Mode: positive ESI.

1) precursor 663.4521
    57.0689, int 201
    59.0478, int 28
    231.0901, int 15
    251.0495, int 14
    307.1041, int 16
    327.0749, int 49 <C18H16O4P+>
    328.0831, int 25
    383.1426, int 124 <C22H24O4P+>
    384.1425, int 24
    439.2043, int 651 <C26H32O4P+>
    440.2036, int 183
    441.2055, int 21
    495.2670, int 999 <C30H40O4P+ (loss of C12H24)>
    496.2701, int 368
    497.2724, int 81
    498.2791, int 15
    551.3256, int 160 <C34H48O4P+ (loss of C8H16)>
    552.3307, int 137
    554.3275, int 17
    607.3999, int 22
    608.3893, int 44
    610.4019, int 20
ID: Tentative: Tris(2,4-di-tert-butylphenyl)phosphate (C42H63O4P, [M+H]+), CC(C)(C)c1ccc(OP(=O)(Oc2ccc(C(C)(C)C)cc2C(C)(C)C)Oc2ccc(C(C)(C)C)cc2C(C)(C)C)c(C(C)(C)C)c1, or a close isomer. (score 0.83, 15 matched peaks). RT = 317 s

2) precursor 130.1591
    51.0228, int 27
    56.0498, int 101
    58.0648, int 999 <C3H8N+ (loss of C5H12)>
    59.0723, int 90
    60.0807, int 69 <C3H10N+ (loss of C5H10)>
    61.9271, int 29
    63.9254, int 12
    65.9400, int 45
    73.0288, int 104
    90.9076, int 22
ID: Ion formula C8H20N+; adduct and structure open. Likely class: Organonitrogen compounds. RT = 362 s

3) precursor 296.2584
    52.0187, int 64 <C3H2N+>
    55.0189, int 999 <C3H3O+>
    55.0560, int 708
    57.0331, int 163 <C3H5O+>
    57.0696, int 234 <C4H9+>
    67.0546, int 369 <C5H7+>
    69.0713, int 296 <C5H9+>
    70.0735, int 81
    77.0377, int 65 <C6H5+>
    79.0546, int 277 <C6H7+>
    81.0705, int 200 <C6H9+>
    83.0499, int 57 <C5H7O+>
    83.0855, int 111 <C6H11+>
    93.0710, int 250 <C7H9+>
    94.0741, int 93
    95.0466, int 55
    97.0631, int 146
    99.0064, int 55
    106.0719, int 54
    107.0861, int 140 <C8H11+ (loss of C10H23NO2)>
    108.0895, int 88
    121.0653, int 62 <C8H9O+ (loss of C10H25NO)>
ID: Ion formula C18H34NO2+; adduct and structure open. RT = 203 s

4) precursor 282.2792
    55.0546, int 999 <C4H7+>
    57.0708, int 271 <C4H9+>
    58.0735, int 65
    67.0553, int 119 <C5H7+>
    69.0339, int 61 <C4H5O+>
    69.0698, int 632 <C5H9+>
    70.0760, int 34
    71.0858, int 85 <C5H11+>
    72.0424, int 44
    72.0805, int 49 <C4H10N+>
    79.0551, int 125 <C6H7+>
    81.0691, int 89 <C6H9+>
    83.0862, int 88 <C6H11+ (loss of C12H25NO)>
    86.0952, int 67 <C5H12N+ (loss of C13H24O)>
    91.0575, int 37
    93.0701, int 107 <C7H9+ (loss of C11H27NO)>
    95.0841, int 40 <C7H11+ (loss of C11H25NO)>
    97.1023, int 36
    98.0972, int 37
    111.0801, int 36
    189.0845, int 33
    211.0997, int 39
ID: Ion formula C18H36NO+; adduct and structure open. RT = 249 s

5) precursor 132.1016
    55.0431, int 13
    56.0512, int 70
    58.0643, int 999 <C3H8N+ (loss of C3H6O2)>
    59.0676, int 39
    60.0807, int 29
    62.9269, int 143
    73.0274, int 129 <C3H5O2+ (loss of C3H9N)>
    77.0385, int 37
    78.0421, int 27
    91.0525, int 27
    95.0447, int 21
    100.9329, int 44
ID: Ion formula C6H14NO2+; adduct and structure open. RT = 291 s.
Chance of each structure: Beta-alanine betaine, C[N+](C)(C)CCC(=O)[O-] as [M]+, p=0.26; Alanine betaine, CC(C(=O)[O-])[N+](C)(C)C as [M+H]+, p=0.06; (3-hydroxy-2-oxopropyl)-trimethylazanium, C[N+](C)(C)CC(=O)CO as [M]+, p=0.06; (2-methoxy-2-oxoethyl)-trimethylazanium, COC(=O)C[N+](C)(C)C as [M]+, p=0.04; none of these, p=0.58

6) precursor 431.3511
    55.0178, int 468 <C3H3O+>
    55.0545, int 587 <C4H7+>
    57.0705, int 458 <C4H9+>
    67.0537, int 734 <C5H7+>
    69.0693, int 470 <C5H9+>
    79.0536, int 374 <C6H7+>
    80.0567, int 197
    81.0685, int 502 <C6H9+>
    83.0837, int 221
    91.0566, int 274
    93.0688, int 505 <C7H9+>
    95.0859, int 999 <C7H11+>
    105.0694, int 184 <C8H9+>
    107.0845, int 381 <C8H11+>
    117.0684, int 163 <C9H9+>
    121.1017, int 358 <C9H13+>
    123.0813, int 246 <C8H11O+>
    133.0996, int 195 <C10H13+>
    135.1140, int 163
    145.0999, int 339 <C11H13+>
    157.0979, int 183
    171.1138, int 246
ID: Level 3: related to the [M+H]+ ion of Ergosterol peroxide, CC(C)C(C)C=CC(C)C1CCC2C1(C)CCC1C23C=CC2(CC(O)CCC12C)OO3, with +H2 (+2.0157 Da). (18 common, 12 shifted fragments) That gives C28H46O3 ([M+H]+). The scaffold is a hypothesis. RT = 239 s

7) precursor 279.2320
    55.0183, int 914 <C3H3O+>
    55.0546, int 796 <C4H7+>
    56.0233, int 131
    57.0343, int 119 <C3H5O+>
    57.0692, int 67 <C4H9+>
    67.0544, int 999 <C5H7+>
    69.0707, int 275 <C5H9+>
    71.0516, int 74
    79.0551, int 322 <C6H7+>
    80.0564, int 151
    81.0701, int 710 <C6H9+ (loss of C12H22O2)>
    82.0486, int 105
    82.0729, int 80
    83.0535, int 106
    84.0506, int 65
    85.0679, int 89
    91.0573, int 115
    93.0744, int 187
    95.0848, int 246 <C7H11+ (loss of C11H20O2)>
    96.0895, int 84
    97.0906, int 78
    130.0779, int 122
ID: Ion formula C18H31O2+; adduct and structure open. RT = 209 s

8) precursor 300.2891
    55.0537, int 164 <C4H7+>
    57.0688, int 999 <C4H9+>
    62.0613, int 904 <C2H8NO+>
    67.0542, int 109 <C5H7+>
    76.0734, int 136
    77.0361, int 146
    79.0549, int 162 <C6H7+>
    81.0717, int 111
    83.0479, int 178 <C5H7O+>
    88.0211, int 278
    91.0536, int 201 <C7H7+>
    93.0702, int 314 <C7H9+>
    95.0837, int 150
    103.0559, int 216
    107.0852, int 194 <C8H11+ (loss of C10H27NO2)>
    109.1014, int 138 <C8H13+ (loss of C10H25NO2)>
    117.0691, int 209
    119.0850, int 131 <C9H11+ (loss of C9H27NO2)>
    127.0574, int 174
    135.0781, int 274
    203.0846, int 113
    215.1791, int 129
ID: Lipid: NAE 16:0 (C18H37NO2, [M+H]+). Branching and the place of the chain on the backbone are not determined. RT = 228 s

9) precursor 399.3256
    55.0537, int 120 <C4H7+>
    67.0526, int 47 <C5H7+>
    69.0691, int 179 <C5H9+>
    71.0851, int 60 <C5H11+>
    81.0689, int 67 <C6H9+>
    83.0853, int 66 <C6H11+>
    95.0864, int 40 <C7H11+>
    105.0688, int 97 <C8H9+>
    117.0700, int 32
    145.1023, int 83 <C11H13+>
    147.0762, int 76
    155.0843, int 93 <C12H11+>
    158.0726, int 119
    161.0962, int 31
    173.0953, int 999 <C12H13O+>
    174.0985, int 190
    175.1130, int 122 <C12H15O+>
    191.1055, int 419 <C12H15O2+>
    192.1129, int 41
    198.1010, int 35
    213.1240, int 73
    227.1423, int 40
ID: C27H43O2+; most likely C27H42O2 as [M+H]+. No structure assigned. RT = 258 s.
Chance of each structure for C27H42O2 [M+H]+: CC(C)CCCC(C)C1CCC2C3=C(CCC21C)C1(C)CCC(O)CC1=CC3=O, p=0.21; CC(C)CCCC(C)C1CCC2C3=C(CCC21C)C1(C)CCC(=O)C2OC21CC3, p=0.06; none of these, p=0.73

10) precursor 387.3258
    55.0541, int 670 <C4H7+>
    57.0695, int 300 <C4H9+>
    67.0542, int 814 <C5H7+>
    69.0698, int 595 <C5H9+>
    79.0527, int 556 <C6H7+>
    81.0696, int 999 <C6H9+>
    83.0861, int 196 <C6H11+>
    91.0547, int 342 <C7H7+>
    93.0711, int 785 <C7H9+>
    95.0840, int 543 <C7H11+>
    105.0698, int 219 <C8H9+>
    107.0851, int 406 <C8H11+>
    109.1010, int 248 <C8H13+>
    117.0688, int 305 <C9H9+>
    119.0832, int 623
    121.1003, int 521 <C9H13+>
    133.0995, int 396 <C10H13+>
    134.1050, int 181
    135.1188, int 231
    137.0959, int 198 <C9H13O+>
    145.1017, int 198 <C11H13+>
    147.1163, int 192 <C11H15+>
ID: Ion formula C26H43O2+; adduct and structure open. RT = 215 s

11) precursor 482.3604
    57.0337, int 25
    57.0688, int 111 <C4H9+>
    58.0622, int 32
    60.0797, int 149 <C3H10N+>
    69.0725, int 28
    71.0839, int 38
    75.0425, int 47 <C3H7O2+>
    79.0541, int 26
    81.0700, int 25
    85.0989, int 34
    86.0954, int 293 <C5H12N+>
    87.1000, int 24
    104.1065, int 999 <C5H14NO+>
    105.0674, int 53
    105.1084, int 116
    111.0775, int 28
    124.9986, int 265 <C2H6O4P+>
    138.0564, int 35
    163.1024, int 21
    166.0641, int 45
    184.0720, int 308 <C5H15NO4P+>
    185.0761, int 35
ID: Tentative: LPC O-16:0 (C24H52NO6P, [M+H]+). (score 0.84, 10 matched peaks). RT = 229 s

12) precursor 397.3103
    55.0548, int 135 <C4H7+>
    57.0695, int 54 <C4H9+>
    69.0696, int 734 <C5H9+>
    70.0725, int 66
    81.0698, int 61 <C6H9+>
    93.0684, int 51 <C7H9+>
    95.0891, int 47
    105.0692, int 49 <C8H9+>
    107.0845, int 53 <C8H11+>
    109.1033, int 70
    145.1050, int 77
    147.0778, int 89
    149.0932, int 39
    158.0772, int 40
    165.1408, int 39
    173.0962, int 999 <C12H13O+>
    174.0996, int 134
    175.1120, int 73 <C12H15O+>
    184.9917, int 41
    187.1080, int 52
    191.1066, int 380 <C12H15O2+>
    213.1244, int 43
ID: Ion formula C27H41O2+; adduct and structure open. RT = 248 s.
Chance of each structure for C27H40O2 [M+H]+: 3-Hcto, CC(C)CC=CC(C)C1CCC2C3=C(CCC21C)C1(C)CCC(O)CC1=CC3=O, p=0.30; none of these, p=0.70

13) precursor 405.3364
    55.0181, int 544 <C3H3O+>
    55.0543, int 503 <C4H7+>
    57.0693, int 999 <C4H9+>
    67.0535, int 503 <C5H7+>
    69.0699, int 340 <C5H9+>
    71.0479, int 135 <C4H7O+>
    71.0853, int 265 <C5H11+>
    79.0536, int 184 <C6H7+>
    81.0702, int 603 <C6H9+>
    83.0856, int 456 <C6H11+>
    85.1000, int 313 <C6H13+>
    91.0533, int 148 <C7H7+>
    92.0587, int 136
    93.0695, int 334 <C7H9+>
    95.0864, int 430 <C7H11+>
    97.1002, int 226 <C7H13+>
    107.0490, int 173 <C7H7O+>
    107.0845, int 216 <C8H11+>
    109.1015, int 137 <C8H13+>
    118.0713, int 146
    131.0854, int 156 <C10H11+>
    135.0813, int 361 <C9H11O+>
ID: Ion formula C26H45O3+; adduct and structure open. RT = 247 s

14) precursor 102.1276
    52.0295, int 282
    55.9309, int 66
    57.9345, int 183
    58.0643, int 999 <C3H8N+ (loss of C3H8)>
    59.0640, int 234
    59.9312, int 109
    62.9822, int 111
    72.0815, int 86 <C4H10N+ (loss of C2H6)>
    74.9183, int 68
ID: C6H16N+; most likely C6H15N as [M+H]+. No structure assigned. Likely class: Organonitrogen compounds. RT = 366 s.
Chance of each structure for C6H15N [M+H]+: Triethylamine, CCN(CC)CC, p=0.44; N,N-dimethylbutylamine, CCCCN(C)C, p=0.09; hexylamine, CCCCCCN, p=0.05; none of these, p=0.42

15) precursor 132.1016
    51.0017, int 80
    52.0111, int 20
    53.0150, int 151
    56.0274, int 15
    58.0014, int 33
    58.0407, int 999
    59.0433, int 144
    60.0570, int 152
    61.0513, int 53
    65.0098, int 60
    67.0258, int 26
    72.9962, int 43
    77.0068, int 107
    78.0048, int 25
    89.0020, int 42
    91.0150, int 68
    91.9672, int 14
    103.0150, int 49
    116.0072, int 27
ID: Ion formula C6H14NO2+; adduct and structure open. RT = 224 s

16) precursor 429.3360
    55.0195, int 263
    55.0551, int 361 <C4H7+>
    57.0705, int 215 <C4H9+>
    67.0553, int 983 <C5H7+>
    69.0714, int 456
    71.0489, int 234 <C4H7O+>
    71.0875, int 158
    79.0552, int 625 <C6H7+>
    81.0704, int 999 <C6H9+>
    83.0491, int 151 <C5H7O+>
    87.0443, int 313 <C4H7O2+>
    91.0563, int 264
    93.0714, int 513
    95.0875, int 652
    97.0650, int 240 <C6H9O+>
    105.0718, int 195
    109.1048, int 169
    119.0866, int 199 <C9H11+>
    129.0763, int 172
    145.1036, int 297
    183.1143, int 196
    185.1270, int 161
ID: Ion formula C28H45O3+; adduct and structure open. RT = 209 s

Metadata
Organism listed for the study: Marine sponges, algae and tunicates
Study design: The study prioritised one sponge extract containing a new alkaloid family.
Sample metadata: extract: n-BuOH partition of EtOH extract; material: marine sponge n-BuOH extract; method: UPLC-QTOF MS/MS, Agilent 6545
Project: Marine Specimens Lab
Accession: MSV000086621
